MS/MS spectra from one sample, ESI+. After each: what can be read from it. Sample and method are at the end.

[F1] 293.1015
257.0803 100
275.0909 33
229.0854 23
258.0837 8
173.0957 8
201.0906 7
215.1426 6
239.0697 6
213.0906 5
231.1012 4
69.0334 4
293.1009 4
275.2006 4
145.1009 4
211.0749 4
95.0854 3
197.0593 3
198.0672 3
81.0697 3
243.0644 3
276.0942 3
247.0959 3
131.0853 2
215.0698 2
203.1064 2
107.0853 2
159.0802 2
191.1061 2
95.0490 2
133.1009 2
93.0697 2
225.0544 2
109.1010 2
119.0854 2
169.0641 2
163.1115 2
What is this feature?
Level 3: C15H16O6 | [M+H]+ | Altenuene or isomer | COc1cc(O)c2c(c1)C1=CC(O)C(O)CC1(C)OC2=O. Class: Organoheterocyclic compounds / Benzopyrans. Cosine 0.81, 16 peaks. Eluted at 4.8 min.
Annotated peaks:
293.1009: C15H17O6+ precursor
275.0909: C15H15O5+ (H2O lost)
257.0803: C15H13O4+ (2 H2O lost)
239.0697: C15H11O3+ (3 H2O lost)
231.1012: C14H15O3+ (CH2O3 lost)
229.0854: C14H13O3+ (CH2O2 + H2O lost)
225.0544: C14H9O3+ (CH8O3 lost)
215.0698: C13H11O3+ (C2H6O3 lost)
213.0906: C14H13O2+ (CH4O4 lost)
211.0749: C14H11O2+ (CH6O4 lost)
203.1064: C13H15O2+ (C2H2O4 lost)
201.0906: C13H13O2+ (C2H4O4 lost)
197.0593: C13H9O2+ (C2H8O4 lost)
191.1061: C12H15O2+
169.0641: C12H9O+
69.0334: C4H5O+

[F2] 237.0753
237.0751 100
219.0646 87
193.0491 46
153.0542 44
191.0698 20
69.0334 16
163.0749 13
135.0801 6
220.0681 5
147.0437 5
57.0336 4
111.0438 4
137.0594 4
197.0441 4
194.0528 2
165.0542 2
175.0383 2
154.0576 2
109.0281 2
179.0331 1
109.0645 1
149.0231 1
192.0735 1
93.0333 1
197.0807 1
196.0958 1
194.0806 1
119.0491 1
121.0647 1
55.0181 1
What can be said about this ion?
Ion formula C12H13O5+; adduct and structure open. Eluted at 4.8 min.
Annotated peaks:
237.0751: C12H13O5+ precursor
219.0646: C12H11O4+ (H2O lost)
197.0441: C9H9O5+ (C3H4 lost)
193.0491: C10H9O4+ (C2H4O lost)
191.0698: C11H11O3+ (CH2O2 lost)
163.0749: C10H11O2+ (C2H2O3 lost)
153.0542: C8H9O3+ (C4H4O2 lost)
147.0437: C9H7O2+ (C3H6O3 lost)
137.0594: C8H9O2+
135.0801: C9H11O+
111.0438: C6H7O2+
69.0334: C4H5O+
57.0336: C3H5O+

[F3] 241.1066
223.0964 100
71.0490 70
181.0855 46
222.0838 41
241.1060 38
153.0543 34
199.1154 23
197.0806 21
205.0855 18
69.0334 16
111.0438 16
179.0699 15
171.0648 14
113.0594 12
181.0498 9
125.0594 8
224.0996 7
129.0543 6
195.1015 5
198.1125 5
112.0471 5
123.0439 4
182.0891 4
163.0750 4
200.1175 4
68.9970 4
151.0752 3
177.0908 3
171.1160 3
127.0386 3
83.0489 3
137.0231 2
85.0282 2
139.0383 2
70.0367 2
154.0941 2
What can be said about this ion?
Likely formula C12H16O5 ([M+H]+, ion C12H17O5+). Eluted at 4.8 min.
Annotated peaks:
241.1060: C12H17O5+ precursor
223.0964: C12H15O4+ (H2O lost)
205.0855: C12H13O3+ (2 H2O lost)
197.0806: C10H13O4+ (C2H4O lost)
195.1015: C11H15O3+ (CH2O2 lost)
181.0855: C10H13O3+ (C2H4O2 lost)
181.0498: C9H9O4+ (C3H8O lost)
179.0699: C10H11O3+ (C2H6O2 lost)
171.0648: C8H11O4+ (C4H6O lost)
153.0543: C8H9O3+ (C4H8O2 lost)
129.0543: C6H9O3+
125.0594: C7H9O2+
123.0439: C7H7O2+
113.0594: C6H9O2+
111.0438: C6H7O2+
71.0490: C4H7O+
69.0334: C4H5O+

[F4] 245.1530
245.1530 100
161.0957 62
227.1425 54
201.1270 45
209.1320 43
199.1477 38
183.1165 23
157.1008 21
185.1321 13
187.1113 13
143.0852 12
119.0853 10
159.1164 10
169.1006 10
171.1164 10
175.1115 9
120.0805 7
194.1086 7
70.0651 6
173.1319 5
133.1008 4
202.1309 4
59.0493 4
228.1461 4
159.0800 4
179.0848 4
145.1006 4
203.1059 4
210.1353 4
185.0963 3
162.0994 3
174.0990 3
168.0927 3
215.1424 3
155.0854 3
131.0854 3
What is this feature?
Formula only (level 4): ion C16H21O2+; adduct uncertain. Eluted at 4.8 min.
Annotated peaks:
245.1530: C16H21O2+ precursor
227.1425: C16H19O+ (H2O lost)
215.1424: C15H19O+ (CH2O lost)
209.1320: C16H17+ (2 H2O lost)
203.1059: C13H15O2+ (C3H6 lost)
201.1270: C14H17O+ (C2H4O lost)
199.1477: C15H19+ (CH2O2 lost)
194.1086: C15H14+•
187.1113: C13H15O+ (C3H6O lost)
185.1321: C14H17+ (C2H4O2 lost)
185.0963: C13H13O+ (C3H8O lost)
183.1165: C14H15+ (C2H6O2 lost)
179.0848: C14H11+ (C2H10O2 lost)
175.1115: C12H15O+ (C4H6O lost)
173.1319: C13H17+ (C3H4O2 lost)
171.1164: C13H15+ (C3H6O2 lost)
169.1006: C13H13+ (C3H8O2 lost)
161.0957: C11H13O+ (C5H8O lost)
159.1164: C12H15+ (C4H6O2 lost)
159.0800: C11H11O+ (C5H10O lost)
157.1008: C12H13+ (C4H8O2 lost)
155.0854: C12H11+ (C4H10O2 lost)
145.1006: C11H13+
143.0852: C11H11+
133.1008: C10H13+
131.0854: C10H11+
119.0853: C9H11+
59.0493: C3H7O+

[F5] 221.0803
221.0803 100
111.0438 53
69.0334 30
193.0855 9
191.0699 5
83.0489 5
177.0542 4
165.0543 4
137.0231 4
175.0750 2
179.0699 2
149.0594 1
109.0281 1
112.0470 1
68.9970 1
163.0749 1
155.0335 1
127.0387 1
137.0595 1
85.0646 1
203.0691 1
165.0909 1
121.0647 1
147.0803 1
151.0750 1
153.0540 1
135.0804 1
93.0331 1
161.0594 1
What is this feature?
Ion formula C12H13O4+; adduct and structure open. Eluted at 4.9 min.
Annotated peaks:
221.0803: C12H13O4+ precursor
193.0855: C11H13O3+ (CO lost)
191.0699: C11H11O3+ (CH2O lost)
177.0542: C10H9O3+ (C2H4O lost)
165.0543: C9H9O3+ (C3H4O lost)
137.0231: C7H5O3+ (C5H8O lost)
111.0438: C6H7O2+
83.0489: C5H7O+
69.0334: C4H5O+

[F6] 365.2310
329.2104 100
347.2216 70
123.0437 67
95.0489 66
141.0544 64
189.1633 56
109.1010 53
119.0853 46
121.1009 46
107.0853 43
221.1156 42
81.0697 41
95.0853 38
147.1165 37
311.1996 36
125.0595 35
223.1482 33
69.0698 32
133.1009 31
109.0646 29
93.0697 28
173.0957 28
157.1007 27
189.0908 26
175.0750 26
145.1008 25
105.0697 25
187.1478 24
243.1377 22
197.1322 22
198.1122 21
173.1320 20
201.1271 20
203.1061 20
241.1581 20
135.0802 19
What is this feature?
Likely formula C21H32O5 ([M+H]+, ion C21H33O5+). Eluted at 4.9 min.
Annotated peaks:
347.2216: C21H31O4+ (H2O lost)
329.2104: C21H29O3+ (2 H2O lost)
311.1996: C21H27O2+ (3 H2O lost)
203.1061: C13H15O2+
201.1271: C14H17O+
197.1322: C15H17+
189.1633: C14H21+
189.0908: C12H13O2+
187.1478: C14H19+
175.0750: C11H11O2+
173.1320: C13H17+
173.0957: C12H13O+
157.1007: C12H13+
147.1165: C11H15+
145.1008: C11H13+
141.0544: C7H9O3+
135.0802: C9H11O+
133.1009: C10H13+
125.0595: C7H9O2+
123.0437: C7H7O2+
121.1009: C9H13+
119.0853: C9H11+
109.1010: C8H13+
109.0646: C7H9O+
107.0853: C8H11+
105.0697: C8H9+
95.0853: C7H11+
95.0489: C6H7O+
93.0697: C7H9+
81.0697: C6H9+
69.0698: C5H9+

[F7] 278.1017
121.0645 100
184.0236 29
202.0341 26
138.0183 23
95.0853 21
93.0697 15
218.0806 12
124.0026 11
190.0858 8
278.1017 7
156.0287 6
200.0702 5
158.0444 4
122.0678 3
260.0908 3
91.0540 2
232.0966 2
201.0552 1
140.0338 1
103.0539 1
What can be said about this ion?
Ion formula C14H16NO5+; adduct and structure open. Eluted at 5.0 min.
Annotated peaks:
278.1017: C14H16NO5+ precursor
218.0806: C12H12NO3+ (C2H4O2 lost)
200.0702: C12H10NO2+ (C2H6O3 lost)
190.0858: C11H12NO2+ (C3H4O3 lost)
184.0236: C7H6NO5+ (C7H10 lost)
156.0287: C6H6NO4+
138.0183: C6H4NO3+
121.0645: C8H9O+
95.0853: C7H11+
93.0697: C7H9+

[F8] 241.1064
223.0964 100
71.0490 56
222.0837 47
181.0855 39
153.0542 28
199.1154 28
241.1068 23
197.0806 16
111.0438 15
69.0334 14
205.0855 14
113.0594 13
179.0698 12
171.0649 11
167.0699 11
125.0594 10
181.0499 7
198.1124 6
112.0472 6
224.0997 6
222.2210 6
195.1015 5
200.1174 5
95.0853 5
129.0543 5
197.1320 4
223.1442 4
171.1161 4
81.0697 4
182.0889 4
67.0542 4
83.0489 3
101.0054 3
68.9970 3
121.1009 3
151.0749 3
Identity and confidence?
Likely formula C12H16O5 ([M+H]+, ion C12H17O5+). Eluted at 5.0 min.
Annotated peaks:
241.1068: C12H17O5+ precursor
223.0964: C12H15O4+ (H2O lost)
205.0855: C12H13O3+ (2 H2O lost)
197.0806: C10H13O4+ (C2H4O lost)
195.1015: C11H15O3+ (CH2O2 lost)
181.0855: C10H13O3+ (C2H4O2 lost)
181.0499: C9H9O4+ (C3H8O lost)
179.0698: C10H11O3+ (C2H6O2 lost)
171.0649: C8H11O4+ (C4H6O lost)
167.0699: C9H11O3+ (C3H6O2 lost)
153.0542: C8H9O3+ (C4H8O2 lost)
129.0543: C6H9O3+
125.0594: C7H9O2+
113.0594: C6H9O2+
111.0438: C6H7O2+
95.0853: C7H11+
71.0490: C4H7O+
69.0334: C4H5O+

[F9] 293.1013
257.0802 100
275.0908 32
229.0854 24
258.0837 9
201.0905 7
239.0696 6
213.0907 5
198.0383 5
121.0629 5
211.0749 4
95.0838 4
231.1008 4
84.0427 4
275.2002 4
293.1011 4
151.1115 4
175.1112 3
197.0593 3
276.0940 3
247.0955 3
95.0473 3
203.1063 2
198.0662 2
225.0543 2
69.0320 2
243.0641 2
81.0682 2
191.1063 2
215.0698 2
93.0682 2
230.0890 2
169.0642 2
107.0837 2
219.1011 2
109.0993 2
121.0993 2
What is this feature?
Formula C15H16O6, ion [M+H]+. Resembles Altenuene (COc1cc(O)c2c(c1)C1=CC(O)C(O)CC1(C)OC2=O) but not peak for peak; possibly an isomer. Compound class: Benzopyrans. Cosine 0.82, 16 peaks. Eluted at 5.0 min.
Annotated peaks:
293.1011: C15H17O6+ precursor
275.0908: C15H15O5+ (H2O lost)
257.0802: C15H13O4+ (2 H2O lost)
239.0696: C15H11O3+ (3 H2O lost)
231.1008: C14H15O3+ (CH2O3 lost)
229.0854: C14H13O3+ (CH2O2 + H2O lost)
225.0543: C14H9O3+ (CH8O3 lost)
215.0698: C13H11O3+ (C2H6O3 lost)
213.0907: C14H13O2+ (CH4O4 lost)
211.0749: C14H11O2+ (CH6O4 lost)
203.1063: C13H15O2+ (C2H2O4 lost)
201.0905: C13H13O2+ (C2H4O4 lost)
197.0593: C13H9O2+ (C2H8O4 lost)
191.1063: C12H15O2+
169.0642: C12H9O+

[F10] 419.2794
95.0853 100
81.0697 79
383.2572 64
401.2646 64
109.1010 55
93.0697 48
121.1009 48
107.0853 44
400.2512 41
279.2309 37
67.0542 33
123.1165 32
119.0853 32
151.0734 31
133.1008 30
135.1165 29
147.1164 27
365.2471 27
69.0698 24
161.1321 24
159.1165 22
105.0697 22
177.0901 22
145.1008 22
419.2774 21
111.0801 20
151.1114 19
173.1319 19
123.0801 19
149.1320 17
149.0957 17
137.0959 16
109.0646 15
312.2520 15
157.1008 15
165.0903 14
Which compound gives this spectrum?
Likely formula C25H38O5 ([M+H]+, ion C25H39O5+). Eluted at 5.0 min.
Annotated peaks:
419.2774: C25H39O5+ precursor
383.2572: C25H35O3+ (2 H2O lost)
365.2471: C25H33O2+ (3 H2O lost)
279.2309: C18H31O2+
177.0901: C11H13O2+
173.1319: C13H17+
165.0903: C10H13O2+
161.1321: C12H17+
159.1165: C12H15+
157.1008: C12H13+
151.1114: C10H15O+
149.1320: C11H17+
149.0957: C10H13O+
147.1164: C11H15+
145.1008: C11H13+
137.0959: C9H13O+
135.1165: C10H15+
133.1008: C10H13+
123.1165: C9H15+
123.0801: C8H11O+
121.1009: C9H13+
119.0853: C9H11+
111.0801: C7H11O+
109.1010: C8H13+
109.0646: C7H9O+
107.0853: C8H11+
105.0697: C8H9+
95.0853: C7H11+
93.0697: C7H9+
81.0697: C6H9+
69.0698: C5H9+
67.0542: C5H7+

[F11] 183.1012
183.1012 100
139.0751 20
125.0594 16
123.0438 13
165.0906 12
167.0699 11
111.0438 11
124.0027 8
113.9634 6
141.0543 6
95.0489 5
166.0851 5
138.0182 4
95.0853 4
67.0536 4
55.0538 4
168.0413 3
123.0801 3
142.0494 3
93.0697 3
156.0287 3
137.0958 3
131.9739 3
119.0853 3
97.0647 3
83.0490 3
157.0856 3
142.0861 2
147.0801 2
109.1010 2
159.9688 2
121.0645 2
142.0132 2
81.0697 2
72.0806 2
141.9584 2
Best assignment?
Likely formula C10H14O3 ([M+H]+, ion C10H15O3+). Eluted at 5.0 min.
Annotated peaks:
183.1012: C10H15O3+ precursor
167.0699: C9H11O3+ (CH4 lost)
165.0906: C10H13O2+ (H2O lost)
157.0856: C8H13O3+ (C2H2 lost)
147.0801: C10H11O+ (2 H2O lost)
141.0543: C7H9O3+ (C3H6 lost)
139.0751: C8H11O2+ (C2H4O lost)
137.0958: C9H13O+ (CH2O2 lost)
125.0594: C7H9O2+ (C3H6O lost)
123.0801: C8H11O+ (C2H4O2 lost)
123.0438: C7H7O2+ (C3H8O lost)
121.0645: C8H9O+ (C2H6O2 lost)
119.0853: C9H11+ (CH2O2 + H2O lost)
111.0438: C6H7O2+ (C4H8O lost)
109.1010: C8H13+ (C2H2O3 lost)
97.0647: C6H9O+ (C4H6O2 lost)
95.0853: C7H11+ (C3H4O3 lost)
95.0489: C6H7O+ (C4H8O2 lost)
93.0697: C7H9+ (C3H6O3 lost)
83.0490: C5H7O+
81.0697: C6H9+
67.0536: C5H7+
55.0538: C4H7+

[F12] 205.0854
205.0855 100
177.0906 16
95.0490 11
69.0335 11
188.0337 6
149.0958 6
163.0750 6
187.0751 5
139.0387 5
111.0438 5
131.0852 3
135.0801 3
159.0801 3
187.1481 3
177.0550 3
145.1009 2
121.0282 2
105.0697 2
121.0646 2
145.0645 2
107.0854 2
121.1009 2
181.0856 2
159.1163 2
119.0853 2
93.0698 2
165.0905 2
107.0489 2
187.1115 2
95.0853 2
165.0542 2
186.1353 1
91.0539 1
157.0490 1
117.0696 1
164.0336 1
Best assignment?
Ion formula C12H13O3+; adduct and structure open. Eluted at 5.0 min.
Annotated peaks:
205.0855: C12H13O3+ precursor
187.0751: C12H11O2+ (H2O lost)
177.0906: C11H13O2+ (CO lost)
177.0550: C10H9O3+ (C2H4 lost)
165.0542: C9H9O3+ (C3H4 lost)
163.0750: C10H11O2+ (C2H2O lost)
159.0801: C11H11O+ (CH2O2 lost)
149.0958: C10H13O+ (C2O2 lost)
145.0645: C10H9O+ (C2H4O2 lost)
139.0387: C7H7O3+ (C5H6 lost)
135.0801: C9H11O+ (C3H2O2 lost)
131.0852: C10H11+ (C2H2O3 lost)
121.1009: C9H13+ (C3O3 lost)
121.0646: C8H9O+ (C4H4O2 lost)
121.0282: C7H5O2+ (C5H8O lost)
119.0853: C9H11+ (C3H2O3 lost)
117.0696: C9H9+ (C3H4O3 lost)
111.0438: C6H7O2+ (C6H6O lost)
107.0854: C8H11+ (C4H2O3 lost)
107.0489: C7H7O+ (C5H6O2 lost)
105.0697: C8H9+
95.0490: C6H7O+
93.0698: C7H9+
91.0539: C7H7+
69.0335: C4H5O+

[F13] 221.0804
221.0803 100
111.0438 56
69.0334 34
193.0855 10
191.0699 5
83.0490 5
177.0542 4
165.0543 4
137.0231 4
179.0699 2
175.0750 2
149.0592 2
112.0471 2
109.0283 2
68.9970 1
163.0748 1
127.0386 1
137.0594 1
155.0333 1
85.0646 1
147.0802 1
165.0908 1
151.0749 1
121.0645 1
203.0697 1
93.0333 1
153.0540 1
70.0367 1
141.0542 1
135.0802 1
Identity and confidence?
Ion formula C12H13O4+; adduct and structure open. Eluted at 5.1 min.
Annotated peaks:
221.0803: C12H13O4+ precursor
193.0855: C11H13O3+ (CO lost)
191.0699: C11H11O3+ (CH2O lost)
177.0542: C10H9O3+ (C2H4O lost)
165.0543: C9H9O3+ (C3H4O lost)
137.0231: C7H5O3+ (C5H8O lost)
111.0438: C6H7O2+
83.0490: C5H7O+
69.0334: C4H5O+

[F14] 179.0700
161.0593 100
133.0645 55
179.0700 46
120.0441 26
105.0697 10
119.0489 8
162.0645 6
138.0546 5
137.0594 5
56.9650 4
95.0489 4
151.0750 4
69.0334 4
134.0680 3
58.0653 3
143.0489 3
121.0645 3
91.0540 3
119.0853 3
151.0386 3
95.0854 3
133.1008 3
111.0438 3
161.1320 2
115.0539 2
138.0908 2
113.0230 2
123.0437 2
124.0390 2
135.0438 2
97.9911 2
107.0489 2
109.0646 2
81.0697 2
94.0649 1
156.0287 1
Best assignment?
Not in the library, but it fragments like 5-Methylmellein (Cc1ccc(O)c2c1CC(C)OC2=O) offset by -14.0157 = -CH2. That gives C10H10O3 ([M+H]+). Treat the relationship as a lead only. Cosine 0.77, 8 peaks. Eluted at 5.1 min.
Annotated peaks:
179.0700: C10H11O3+ precursor
161.0593: C10H9O2+ (H2O lost)
151.0750: C9H11O2+ (CO lost)
133.0645: C9H9O+ (CH2O2 lost)
115.0539: C9H7+ (CH2O2 + H2O lost)
109.0646: C7H9O+ (C3H2O2 lost)
107.0489: C7H7O+ (C3H4O2 lost)
105.0697: C8H9+ (C2H2O3 lost)
91.0540: C7H7+ (C3H4O3 lost)

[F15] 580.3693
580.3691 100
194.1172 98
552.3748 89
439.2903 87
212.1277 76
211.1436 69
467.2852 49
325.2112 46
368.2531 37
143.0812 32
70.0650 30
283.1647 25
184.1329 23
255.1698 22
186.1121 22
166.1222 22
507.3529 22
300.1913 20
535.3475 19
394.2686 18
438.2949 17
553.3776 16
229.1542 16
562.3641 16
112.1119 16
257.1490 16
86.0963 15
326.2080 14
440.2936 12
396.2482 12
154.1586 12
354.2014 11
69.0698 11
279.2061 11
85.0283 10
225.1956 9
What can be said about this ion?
Likely formula C29H49N5O7 ([M+H]+, ion C29H50N5O7+). Likely class: Peptidomimetics. Eluted at 5.1 min.
Annotated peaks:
580.3691: C29H50N5O7+ precursor
552.3748: C28H50N5O6+ (CO lost)
535.3475: C28H47N4O6+ (CH3NO lost)
507.3529: C27H47N4O5+ (C2H3NO2 lost)
467.2852: C23H39N4O6+
439.2903: C22H39N4O5+
438.2949: C23H40N3O5+
396.2482: C20H34N3O5+
394.2686: C21H36N3O4+
368.2531: C19H34N3O4+
354.2014: C17H28N3O5+
326.2080: C18H30O5+•
325.2112: C17H29N2O4+
300.1913: C14H26N3O4+
283.1647: C14H23N2O4+
279.2061: C16H27N2O2+
257.1490: C12H21N2O4+
255.1698: C13H23N2O3+
229.1542: C11H21N2O3+
225.1956: C13H25N2O+
212.1277: C11H18NO3+
211.1436: C11H19N2O2+
194.1172: C11H16NO2+
186.1121: C9H16NO3+
184.1329: C10H18NO2+
166.1222: C10H16NO+
154.1586: C10H20N+
143.0812: C6H11N2O2+
112.1119: C7H14N+
86.0963: C5H12N+
85.0283: C4H5O2+
70.0650: C4H8N+
69.0698: C5H9+

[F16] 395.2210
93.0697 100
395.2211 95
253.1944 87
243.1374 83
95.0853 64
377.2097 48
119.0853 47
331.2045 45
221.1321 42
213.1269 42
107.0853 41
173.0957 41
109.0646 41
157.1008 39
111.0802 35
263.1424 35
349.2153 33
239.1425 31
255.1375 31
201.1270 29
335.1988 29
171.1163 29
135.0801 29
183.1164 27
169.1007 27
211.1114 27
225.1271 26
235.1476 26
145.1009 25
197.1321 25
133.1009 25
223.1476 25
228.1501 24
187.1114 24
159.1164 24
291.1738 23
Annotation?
Ion formula C25H31O4+; adduct and structure open. Eluted at 5.1 min.
Annotated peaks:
395.2211: C25H31O4+ precursor
377.2097: C25H29O3+ (H2O lost)
349.2153: C24H29O2+ (CH2O2 lost)
335.1988: C23H27O2+ (C2H4O2 lost)
331.2045: C24H27O+ (CH2O2 + H2O lost)
291.1738: C21H23O+
263.1424: C19H19O+
255.1375: C17H19O2+
253.1944: C19H25+
243.1374: C16H19O2+
239.1425: C17H19O+
235.1476: C18H19+
228.1501: C16H20O+•
225.1271: C16H17O+
223.1476: C17H19+
221.1321: C17H17+
213.1269: C15H17O+
211.1114: C15H15O+
201.1270: C14H17O+
197.1321: C15H17+
187.1114: C13H15O+
183.1164: C14H15+
173.0957: C12H13O+
171.1163: C13H15+
169.1007: C13H13+
159.1164: C12H15+
157.1008: C12H13+
145.1009: C11H13+
135.0801: C9H11O+
133.1009: C10H13+
119.0853: C9H11+
111.0802: C7H11O+
109.0646: C7H9O+
107.0853: C8H11+
95.0853: C7H11+
93.0697: C7H9+

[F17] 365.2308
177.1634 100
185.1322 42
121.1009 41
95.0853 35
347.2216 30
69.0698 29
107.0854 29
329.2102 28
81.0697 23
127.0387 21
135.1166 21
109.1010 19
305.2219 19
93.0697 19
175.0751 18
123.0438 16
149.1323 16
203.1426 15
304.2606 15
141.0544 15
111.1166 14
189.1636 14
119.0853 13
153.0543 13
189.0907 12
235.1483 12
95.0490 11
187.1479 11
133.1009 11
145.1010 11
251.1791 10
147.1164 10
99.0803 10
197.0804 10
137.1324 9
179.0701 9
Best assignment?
Ion formula C21H33O5+; adduct and structure open. Eluted at 5.1 min.
Annotated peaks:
347.2216: C21H31O4+ (H2O lost)
329.2102: C21H29O3+ (2 H2O lost)
251.1791: C19H23+
235.1483: C18H19+
203.1426: C14H19O+
197.0804: C10H13O4+
189.1636: C14H21+
189.0907: C12H13O2+
187.1479: C14H19+
185.1322: C14H17+
179.0701: C10H11O3+
177.1634: C13H21+
175.0751: C11H11O2+
153.0543: C8H9O3+
149.1323: C11H17+
147.1164: C11H15+
145.1010: C11H13+
141.0544: C7H9O3+
137.1324: C10H17+
135.1166: C10H15+
133.1009: C10H13+
127.0387: C6H7O3+
123.0438: C7H7O2+
121.1009: C9H13+
119.0853: C9H11+
111.1166: C8H15+
109.1010: C8H13+
107.0854: C8H11+
99.0803: C6H11O+
95.0853: C7H11+
95.0490: C6H7O+
93.0697: C7H9+
81.0697: C6H9+
69.0698: C5H9+

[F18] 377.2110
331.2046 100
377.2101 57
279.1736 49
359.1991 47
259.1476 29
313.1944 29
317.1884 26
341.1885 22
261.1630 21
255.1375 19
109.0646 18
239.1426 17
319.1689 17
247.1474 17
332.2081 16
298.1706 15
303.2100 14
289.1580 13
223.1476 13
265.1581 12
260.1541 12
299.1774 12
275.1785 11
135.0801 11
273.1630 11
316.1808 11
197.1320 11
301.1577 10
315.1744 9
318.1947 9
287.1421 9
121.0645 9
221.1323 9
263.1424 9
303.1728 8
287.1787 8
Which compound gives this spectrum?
Ion formula C25H29O3+; adduct and structure open. Eluted at 5.1 min.
Annotated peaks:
377.2101: C25H29O3+ precursor
359.1991: C25H27O2+ (H2O lost)
341.1885: C25H25O+ (2 H2O lost)
331.2046: C24H27O+ (CH2O2 lost)
319.1689: C22H23O2+ (C3H6O lost)
317.1884: C23H25O+ (C2H4O2 lost)
316.1808: C23H24O+•
315.1744: C23H23O+ (C2H6O2 lost)
313.1944: C24H25+ (CH2O2 + H2O lost)
303.2100: C23H27+ (C2H2O3 lost)
303.1728: C22H23O+ (C3H6O2 lost)
301.1577: C22H21O+ (C3H8O2 lost)
298.1706: C23H22+•
289.1580: C21H21O+ (C4H8O2 lost)
287.1787: C22H23+ (C3H6O3 lost)
287.1421: C21H19O+ (C4H10O2 lost)
279.1736: C20H23O+ (C5H6O2 lost)
275.1785: C21H23+
273.1630: C21H21+
265.1581: C19H21O+
263.1424: C19H19O+
261.1630: C20H21+
259.1476: C20H19+
255.1375: C17H19O2+
247.1474: C19H19+
239.1426: C17H19O+
223.1476: C17H19+
221.1323: C17H17+
197.1320: C15H17+
135.0801: C9H11O+
121.0645: C8H9O+
109.0646: C7H9O+

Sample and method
Organism or sample type: Alternaria
Acquired on: Q Exactive
Time: 3 weeks
Material: fungal culture extract
Method: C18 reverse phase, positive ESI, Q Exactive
Extract: ethyl acetate
Data set: Chemical and Genetic Fungal Diversity
Repository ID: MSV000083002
